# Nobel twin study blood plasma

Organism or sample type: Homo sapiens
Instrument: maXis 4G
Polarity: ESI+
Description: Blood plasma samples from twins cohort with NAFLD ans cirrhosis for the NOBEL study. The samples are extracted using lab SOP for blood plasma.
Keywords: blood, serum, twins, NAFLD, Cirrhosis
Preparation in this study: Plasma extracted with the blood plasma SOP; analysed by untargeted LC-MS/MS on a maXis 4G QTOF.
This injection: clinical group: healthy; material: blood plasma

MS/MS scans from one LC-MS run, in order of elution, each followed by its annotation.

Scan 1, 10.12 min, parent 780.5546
125.000 (92, C2H6O4P+), 184.074 (999, C5H15NO4P+), 185.079 (72), 693.986 (89), 780.556 (209, precursor)
Which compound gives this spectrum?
phosphatidylcholine; PC 36:5; C44H78NO8P; [M+H]+.

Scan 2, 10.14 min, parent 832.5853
111.078 (42), 125.000 (89, C2H6O4P+), 144.066 (43, C6H10NO3+), 146.983 (90, C4H4O4P+), 184.074 (999, C5H15NO4P+), 195.153 (42), 284.000 (80), 294.129 (41, C22H16N+), 402.324 (41), 426.272 (53), 488.792 (43), 607.627 (50), 666.325 (42), 712.579 (44, C45H79NO3P+), 768.978 (53), 796.871 (52), 810.604 (54), 828.557 (56), 828.678 (79), 830.485 (90), 832.589 (157, precursor)
What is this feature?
[M+H]+ of PC 40:7, C48H82NO8P. Confidence 0.94.

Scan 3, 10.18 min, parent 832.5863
81.069 (52, C6H9+), 86.096 (90, C5H12N+), 125.002 (85), 136.976 (47), 162.940 (53), 170.990 (58), 184.076 (999, C12H10NO+), 185.082 (70), 212.916 (43), 219.104 (49), 249.112 (41, C14H17O4+), 275.174 (59), 275.923 (45), 335.758 (58), 517.279 (45), 602.668 (42), 645.489 (58), 674.194 (54), 717.405 (48), 771.472 (50), 793.488 (53), 808.016 (54), 810.591 (92), 829.483 (213), 832.587 (220, precursor)
Best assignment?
[M+H]+ of PC 40:7, C48H82NO8P. Confidence 0.93.
